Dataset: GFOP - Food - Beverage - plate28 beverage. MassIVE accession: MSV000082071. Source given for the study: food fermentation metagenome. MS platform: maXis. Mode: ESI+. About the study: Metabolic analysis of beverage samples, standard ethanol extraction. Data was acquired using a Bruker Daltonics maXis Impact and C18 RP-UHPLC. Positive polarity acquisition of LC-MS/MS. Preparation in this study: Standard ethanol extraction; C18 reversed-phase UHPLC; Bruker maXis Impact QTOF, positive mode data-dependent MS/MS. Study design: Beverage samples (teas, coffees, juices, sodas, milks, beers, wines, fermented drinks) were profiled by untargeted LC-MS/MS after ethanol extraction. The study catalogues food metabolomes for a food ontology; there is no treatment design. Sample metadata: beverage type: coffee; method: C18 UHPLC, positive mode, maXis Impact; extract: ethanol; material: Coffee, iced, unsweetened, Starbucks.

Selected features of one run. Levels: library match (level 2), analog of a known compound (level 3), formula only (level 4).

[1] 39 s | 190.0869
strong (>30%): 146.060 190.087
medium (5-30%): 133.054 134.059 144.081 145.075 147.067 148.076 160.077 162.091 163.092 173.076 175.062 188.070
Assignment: The ion is C11H12NO2+.
Fragment ions: 144.081: C10H10N+ (loss of CH2O2); 146.060: C9H8NO+ (loss of C2H4O); 148.076: C9H10NO+ (loss of C2H2O); 160.077: C10H10NO+ (loss of CH2O); 162.091: C10H12NO+ (loss of CO); 190.087: C11H12NO2+ (precursor)

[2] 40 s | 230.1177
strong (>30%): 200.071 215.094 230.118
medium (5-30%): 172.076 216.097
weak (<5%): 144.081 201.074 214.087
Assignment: Likely formula C14H15NO2 ([M+H]+, ion C14H16NO2+).
Fragment ions: 172.076: C11H10NO+ (loss of C3H6O); 200.071: C12H10NO2+ (loss of C2H6); 214.087: C13H12NO2+ (loss of CH4); 215.094: C13H13NO2+•; 230.118: C14H16NO2+ (precursor)

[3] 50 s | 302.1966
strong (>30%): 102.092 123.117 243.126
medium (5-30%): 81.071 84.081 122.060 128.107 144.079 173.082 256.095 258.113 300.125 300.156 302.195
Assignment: The ion is C15H28NO5+.
Candidates for C15H27NO5 [M+H]+, with the chance of each: CCON1C(C)(C)CC(OC(=O)CCC(=O)O)CC1(C)C 0.14; CC1(C)CC(OC(=O)CCC(=O)O)CC(C)(C)N1CCO 0.06; CC(CC=O)CN(C(=O)OC(C)(C)C)C(=O)OC(C)(C)C 0.03; something else 0.77
Fragment ions: 81.071: C6H9+; 84.081: C5H10N+; 102.092: C5H12NO+; 122.060: C7H8NO+; 123.117: C9H15+; 128.107: C7H14NO+; 173.082: C8H13O4+; 302.195: C15H28NO5+ (precursor)

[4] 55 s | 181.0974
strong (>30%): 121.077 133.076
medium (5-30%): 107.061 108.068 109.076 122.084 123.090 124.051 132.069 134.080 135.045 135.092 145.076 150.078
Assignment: The ion is C9H13N2O2+.
Fragment ions: 107.061: C6H7N2+ (loss of C3H6O2); 108.068: C6H8N2+•; 109.076: C6H9N2+ (loss of C3H4O2); 121.077: C7H9N2+ (loss of C2H4O2); 122.084: C7H10N2+•; 132.069: C8H8N2+•; 133.076: C8H9N2+ (loss of CH4O2); 135.045: C8H7O2+ (loss of CH6N2); 135.092: C8H11N2+ (loss of CH2O2); 145.076: C9H9N2+ (loss of 2 H2O)

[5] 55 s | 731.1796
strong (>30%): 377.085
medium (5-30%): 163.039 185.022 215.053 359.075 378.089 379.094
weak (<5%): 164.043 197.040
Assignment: The ion is C32H36NaO18+. Class: Organooxygen compounds.
Fragment ions: 163.039: C9H7O3+; 185.022: C9H6NaO3+; 215.053: C7H12NaO6+; 377.085: C16H18NaO9+

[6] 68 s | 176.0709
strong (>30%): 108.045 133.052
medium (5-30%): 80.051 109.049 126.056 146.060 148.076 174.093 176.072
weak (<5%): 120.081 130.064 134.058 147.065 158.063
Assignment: Likely formula C10H9NO2 ([M+H]+, ion C10H10NO2+).
Candidates for C10H9NO2 [M+H]+, with the chance of each: Oc1ccc(Cc2ccco2)nc1 (in silico) 0.17; something else 0.83
Fragment ions: 108.045: C6H6NO+ (loss of C4H4O); 126.056: C6H8NO2+ (loss of C4H2); 133.052: C8H7NO+•; 146.060: C9H8NO+ (loss of CH2O); 148.076: C9H10NO+ (loss of CO); 176.072: C10H10NO2+ (precursor)

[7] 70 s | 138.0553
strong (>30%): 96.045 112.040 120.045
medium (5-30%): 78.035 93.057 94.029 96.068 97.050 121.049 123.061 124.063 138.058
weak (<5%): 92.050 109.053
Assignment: The ion is C7H8NO2+.
Fragment ions: 78.035: C5H4N+ (loss of C2H4O2); 92.050: C6H6N+ (loss of CH2O2); 94.029: C5H4NO+ (loss of C2H4O); 96.045: C5H6NO+ (loss of C2H2O); 112.040: C5H6NO2+ (loss of C2H2); 120.045: C7H6NO+ (loss of H2O)

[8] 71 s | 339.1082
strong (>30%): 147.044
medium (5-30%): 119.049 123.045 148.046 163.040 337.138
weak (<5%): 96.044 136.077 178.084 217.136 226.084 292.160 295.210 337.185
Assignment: No annotation.

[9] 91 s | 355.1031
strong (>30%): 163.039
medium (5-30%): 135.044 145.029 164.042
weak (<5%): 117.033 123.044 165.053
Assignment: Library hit: Chlorogenic Acid; C16H18O9; [M+H]+; O=C(C=Cc1ccc(O)c(O)c1)OC1CC(O)(C(=O)O)CC(O)C1O. Ambiguous: Cryptochlorogenic acid (O=C(C=Cc1ccc(O)c(O)c1)OC1C(O)CC(O)(C(=O)O)CC1O) fits too.
Fragment ions: 117.033: C8H5O+; 135.044: C8H7O2+; 145.029: C9H5O2+; 163.039: C9H7O3+

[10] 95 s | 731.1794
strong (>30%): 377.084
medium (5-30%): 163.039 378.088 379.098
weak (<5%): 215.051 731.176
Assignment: The ion is C32H36NaO18+.
Fragment ions: 163.039: C9H7O3+; 377.084: C16H18NaO9+; 379.098: C25H15O4+; 731.176: C32H36NaO18+ (precursor)

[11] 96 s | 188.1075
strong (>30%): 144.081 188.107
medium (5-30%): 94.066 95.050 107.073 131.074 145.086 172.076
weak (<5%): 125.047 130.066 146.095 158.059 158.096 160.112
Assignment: The ion is C12H14NO+.
Fragment ions: 94.066: C6H8N+ (loss of C6H6O); 95.050: C6H7O+ (loss of C6H7N); 107.073: C7H9N+•; 130.066: C9H8N+ (loss of C3H6O); 144.081: C10H10N+ (loss of C2H4O); 158.096: C11H12N+ (loss of CH2O); 160.112: C11H14N+ (loss of CO); 172.076: C11H10NO+ (loss of CH4); 188.107: C12H14NO+ (precursor)

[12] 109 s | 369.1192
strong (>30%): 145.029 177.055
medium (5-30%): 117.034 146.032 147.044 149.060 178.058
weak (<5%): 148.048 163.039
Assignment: 3-O-Feruloylquinic acid, COc1cc(C=CC(=O)OC2CC(O)(C(=O)O)CC(O)C2O)ccc1O or a close isomer (C17H20O9, [M+H]+). Class: Organooxygen compounds.
Candidates for C17H20O9 [M+H]+, with the chance of each: 3-O-Feruloylquinic acid, COc1cc(C=CC(=O)OC2CC(O)(C(=O)O)CC(O)C2O)ccc1O 0.41; COc1ccc(C=CC(=O)OC2CC(O)(C(=O)O)CC(O)C2O)cc1O 0.08; 4-Feruloylquinic acid, COc1cc(C=CC(=O)OC2C(O)CC(O)(C(=O)O)CC2O)ccc1O 0.04; something else 0.47
Fragment ions: 117.034: C8H5O+; 145.029: C9H5O2+; 147.044: C9H7O2+; 149.060: C9H9O2+; 177.055: C10H9O3+

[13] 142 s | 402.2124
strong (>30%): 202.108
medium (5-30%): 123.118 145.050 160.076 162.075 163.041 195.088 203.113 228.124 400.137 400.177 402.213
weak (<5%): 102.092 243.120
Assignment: Likely formula C19H31NO8 ([M+H]+, ion C19H32NO8+).
Candidates for C19H31NO8 [M+H]+, with the chance of each: CC1(C)CC(OC(=O)CCC(=O)O)CC(C)(C)N1CCOC(=O)CCC(=O)O (in silico) 0.22; something else 0.78
Fragment ions: 102.092: C5H12NO+; 123.118: C9H15+; 145.050: C6H9O4+; 160.076: C10H10NO+; 202.108: C9H16NO4+; 228.124: C11H18NO4+; 402.213: C19H32NO8+ (precursor)

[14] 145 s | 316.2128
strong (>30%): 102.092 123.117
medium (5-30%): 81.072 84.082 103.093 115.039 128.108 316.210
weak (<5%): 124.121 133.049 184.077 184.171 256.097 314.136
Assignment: Likely formula C16H29NO5 ([M+H]+, ion C16H30NO5+).
Candidates for C16H29NO5 [M+H]+, with the chance of each: COC(=O)CCC(=O)OCCN1C(C)(C)CC(O)CC1(C)C 0.11; CC1(C)CC(OC(=O)CCCC(=O)O)CC(C)(C)N1CCO (in silico) 0.03; COC(=O)CCC(=O)OC1CC(C)(C)N(CCO)C(C)(C)C1 (in silico) 0.03; something else 0.83
Fragment ions: 84.082: C5H10N+; 102.092: C5H12NO+; 115.039: C5H7O3+; 123.117: C9H15+; 316.210: C16H30NO5+ (precursor)

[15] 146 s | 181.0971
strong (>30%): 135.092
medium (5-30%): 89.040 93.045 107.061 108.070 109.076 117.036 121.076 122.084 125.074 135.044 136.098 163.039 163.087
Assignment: The ion is C9H13N2O2+.
Fragment ions: 93.045: C5H5N2+ (loss of C4H8O2); 107.061: C6H7N2+ (loss of C3H6O2); 109.076: C6H9N2+ (loss of C3H4O2); 121.076: C7H9N2+ (loss of C2H4O2); 122.084: C7H10N2+•; 135.044: C8H7O2+ (loss of CH6N2); 135.092: C8H11N2+ (loss of CH2O2); 163.087: C9H11N2O+ (loss of H2O)

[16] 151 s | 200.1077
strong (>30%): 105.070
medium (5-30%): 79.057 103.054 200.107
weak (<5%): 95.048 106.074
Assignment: The ion is C13H14NO+.
Fragment ions: 103.054: C8H7+ (loss of C5H7NO); 105.070: C8H9+ (loss of C5H5NO); 200.107: C13H14NO+ (precursor)

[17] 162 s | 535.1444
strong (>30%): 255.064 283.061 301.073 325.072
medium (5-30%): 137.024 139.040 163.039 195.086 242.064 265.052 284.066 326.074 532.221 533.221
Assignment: The ion is C25H27O13+.
Fragment ions: 137.024: C7H5O3+; 163.039: C9H7O3+; 195.086: C7H15O6+; 255.064: C15H11O4+; 283.061: C16H11O5+; 325.072: C18H13O6+

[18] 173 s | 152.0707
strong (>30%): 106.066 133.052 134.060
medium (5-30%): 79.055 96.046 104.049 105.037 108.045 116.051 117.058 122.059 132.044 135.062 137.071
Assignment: Likely formula C8H9NO2 ([M+H]+, ion C8H10NO2+).
Candidates for C8H9NO2 [M+H]+, with the chance of each: 2-(3-hydroxyprop-1-enyl)pyridin-3-ol, OCC=Cc1ncccc1O 0.08; 1-(3-hydroxy-2-pyridinyl)propan-1-one, CCC(=O)c1ncccc1O 0.04; 6-(3-hydroxyprop-1-enyl)pyridin-3-ol, OCC=Cc1ccc(O)cn1 0.04; something else 0.84
Fragment ions: 79.055: C6H7+ (loss of C2H3NO2); 104.049: C7H6N+ (loss of CH4O2); 106.066: C7H8N+ (loss of CH2O2); 108.045: C6H6NO+ (loss of C2H4O); 116.051: C8H6N+ (loss of 2 H2O); 117.058: C8H7N+•; 133.052: C8H7NO+•; 134.060: C8H8NO+ (loss of H2O)

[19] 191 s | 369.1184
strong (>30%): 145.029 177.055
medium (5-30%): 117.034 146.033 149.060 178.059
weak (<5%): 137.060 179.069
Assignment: 3-O-Feruloylquinic acid, COc1cc(C=CC(=O)OC2CC(O)(C(=O)O)CC(O)C2O)ccc1O or a close isomer (C17H20O9, [M+H]+).
Candidates for C17H20O9 [M+H]+, with the chance of each: 3-O-Feruloylquinic acid, COc1cc(C=CC(=O)OC2CC(O)(C(=O)O)CC(O)C2O)ccc1O 0.34; COc1ccc(C=CC(=O)OC2CC(O)(C(=O)O)CC(O)C2O)cc1O 0.08; 4-Feruloylquinic acid, COc1cc(C=CC(=O)OC2C(O)CC(O)(C(=O)O)CC2O)ccc1O 0.04; something else 0.54
Fragment ions: 117.034: C8H5O+; 145.029: C9H5O2+; 149.060: C9H9O2+; 177.055: C10H9O3+

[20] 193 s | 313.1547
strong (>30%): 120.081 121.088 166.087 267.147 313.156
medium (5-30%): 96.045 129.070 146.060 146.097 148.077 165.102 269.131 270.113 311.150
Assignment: Likely formula C18H20N2O3 ([M+H]+, ion C18H21N2O3+).
Candidates for C18H20N2O3 [M+H]+, with the chance of each: Phe-Phe, NC(Cc1ccccc1)C(=O)NC(Cc1ccccc1)C(=O)O 0.24; something else 0.76
Fragment ions: 96.045: C5H6NO+; 120.081: C8H10N+; 121.088: C8H11N+•; 129.070: C10H9+; 146.060: C9H8NO+; 146.097: C10H12N+; 148.077: C9H10NO+; 165.102: C9H13N2O+; 166.087: C9H12NO2+; 270.113: C16H16NO3+ (loss of C2H5N); 313.156: C18H21N2O3+ (precursor)

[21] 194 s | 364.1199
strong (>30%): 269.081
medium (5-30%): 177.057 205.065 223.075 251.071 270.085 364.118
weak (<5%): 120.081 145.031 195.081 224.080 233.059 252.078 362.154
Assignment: Unassigned.

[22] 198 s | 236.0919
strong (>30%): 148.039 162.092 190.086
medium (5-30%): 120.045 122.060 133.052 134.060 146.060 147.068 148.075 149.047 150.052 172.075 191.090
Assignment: Likely formula C12H13NO4 ([M+H]+, ion C12H14NO4+).
Fragment ions: 120.045: C7H6NO+; 122.060: C7H8NO+; 133.052: C8H7NO+•; 134.060: C8H8NO+; 146.060: C9H8NO+ (loss of C3H6O3); 147.068: C9H9NO+•; 148.039: C8H6NO2+ (loss of C4H8O2); 149.047: C8H7NO2+•; 162.092: C10H12NO+ (loss of C2H2O3); 190.086: C11H12NO2+ (loss of CH2O2)

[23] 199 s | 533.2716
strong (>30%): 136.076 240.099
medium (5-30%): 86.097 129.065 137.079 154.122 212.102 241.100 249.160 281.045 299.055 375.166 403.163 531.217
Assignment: Likely formula C25H36N6O7 ([M+H]+, ion C25H37N6O7+).
Fragment ions: 86.097: C5H12N+; 136.076: C8H10NO+; 212.102: C7H12N6O2+•; 240.099: C10H14N3O4+; 249.160: C14H21N2O2+; 299.055: C16H11O6+; 375.166: C18H23N4O5+; 403.163: C19H23N4O6+

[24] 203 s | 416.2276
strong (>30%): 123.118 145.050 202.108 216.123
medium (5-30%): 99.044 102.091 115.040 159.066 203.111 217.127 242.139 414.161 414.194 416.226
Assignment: Likely formula C20H33NO8 ([M+H]+, ion C20H34NO8+).
Fragment ions: 99.044: C5H7O2+; 102.091: C5H12NO+; 115.040: C5H7O3+; 123.118: C9H15+; 145.050: C6H9O4+; 159.066: C7H11O4+; 202.108: C9H16NO4+; 216.123: C10H18NO4+; 242.139: C12H20NO4+; 416.226: C20H34NO8+ (precursor)

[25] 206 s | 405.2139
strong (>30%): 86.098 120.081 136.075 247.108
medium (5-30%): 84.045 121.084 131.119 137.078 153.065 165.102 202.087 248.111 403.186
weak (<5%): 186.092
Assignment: Likely formula C20H28N4O5 ([M+H]+, ion C20H29N4O5+).
Fragment ions: 84.045: C4H6NO+; 120.081: C8H10N+; 136.075: C8H10NO+; 153.065: C7H9N2O2+; 165.102: C9H13N2O+; 186.092: C12H12NO+; 202.087: C12H12NO2+; 247.108: C13H15N2O3+

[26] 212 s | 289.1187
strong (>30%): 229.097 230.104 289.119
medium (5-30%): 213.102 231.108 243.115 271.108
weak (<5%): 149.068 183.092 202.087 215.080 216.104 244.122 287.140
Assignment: Likely formula C15H16N2O4 ([M+H]+, ion C15H17N2O4+).
Fragment ions: 213.102: C13H13N2O+ (loss of C2H4O3); 229.097: C13H13N2O2+ (loss of C2H4O2); 230.104: C13H14N2O2+•; 271.108: C15H15N2O3+ (loss of H2O); 289.119: C15H17N2O4+ (precursor)

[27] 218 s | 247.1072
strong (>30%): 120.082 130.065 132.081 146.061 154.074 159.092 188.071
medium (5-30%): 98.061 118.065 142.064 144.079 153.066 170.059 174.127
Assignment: [M+H]+ of C13H14N2O3: N-Acetyltryptophan, CC(=O)NC(Cc1c[nH]c2ccccc12)C(=O)O.
Candidates for C13H14N2O3 [M+H]+, with the chance of each: N-Acetyltryptophan, CC(=O)NC(Cc1c[nH]c2ccccc12)C(=O)O 0.94; something else 0.06
Fragment ions: 98.061: C5H8NO+; 118.065: C8H8N+ (*c1c[nH]c2ccccc12); 120.082: C8H10N+; 130.065: C9H8N+ indolylmethyl (quinolinium); 132.081: C9H10N+ (*Cc1c[nH]c2ccccc12); 146.061: C9H8NO+; 153.066: C7H9N2O2+ (loss of C6H6O); 154.074: C7H10N2O2+•; 159.092: C10H11N2+ tryptophan immonium; 188.071: C11H10NO2+ (*C(Cc1c[nH]c2ccccc12)C(=O)O)

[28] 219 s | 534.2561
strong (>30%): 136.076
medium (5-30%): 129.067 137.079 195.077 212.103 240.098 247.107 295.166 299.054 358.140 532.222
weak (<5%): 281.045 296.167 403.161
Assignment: Likely formula C25H35N5O8 ([M+H]+, ion C25H36N5O8+). Class: Polypeptides.
Candidates for C25H35N5O8 [M+H]+, with the chance of each: CC(C)CC(NC(=O)C(Cc1ccc(O)cc1)NC(=O)C(CCC(N)=O)NC(=O)C1CCC(=O)N1)C(=O)O (in silico) 0.08; CCC(C)C(NC(=O)C(Cc1ccc(O)cc1)NC(=O)C(CCC(N)=O)NC(=O)C1CCC(=O)N1)C(=O)O (in silico) 0.04; something else 0.88
Fragment ions: 129.067: C5H9N2O2+; 136.076: C8H10NO+; 195.077: C9H11N2O3+; 212.103: C9H14N3O3+; 240.098: C10H14N3O4+; 295.166: C15H23N2O4+; 358.140: C18H20N3O5+; 403.161: C19H23N4O6+

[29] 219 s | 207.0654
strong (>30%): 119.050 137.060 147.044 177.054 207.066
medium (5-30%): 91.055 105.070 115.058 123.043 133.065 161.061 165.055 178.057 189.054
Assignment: The ion is C11H11O4+.
Fragment ions: 91.055: C7H7+; 105.070: C8H9+; 133.065: C9H9O+ (loss of C2H2O3); 137.060: C8H9O2+ (loss of C3H2O2); 147.044: C9H7O2+ (loss of C2H4O2); 161.061: C10H9O2+ (loss of CH2O2); 165.055: C9H9O3+ (loss of C2H2O); 177.054: C10H9O3+ (loss of CH2O); 189.054: C11H9O3+ (loss of H2O); 207.066: C11H11O4+ (precursor)

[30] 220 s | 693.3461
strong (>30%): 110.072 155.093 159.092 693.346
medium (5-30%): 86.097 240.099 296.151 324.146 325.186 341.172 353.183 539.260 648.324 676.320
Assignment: Likely formula C33H44N10O7 ([M+H]+, ion C33H45N10O7+). Class: Polypeptides.
Fragment ions: 86.097: C5H12N+; 110.072: C5H8N3+; 155.093: C6H11N4O+; 159.092: C10H11N2+; 296.151: C16H18N5O+; 324.146: C17H18N5O2+; 325.186: C15H25N4O4+; 648.324: C32H42N9O6+ (loss of CH3NO); 676.320: C33H42N9O7+ (loss of NH3); 693.346: C33H45N10O7+ (precursor)
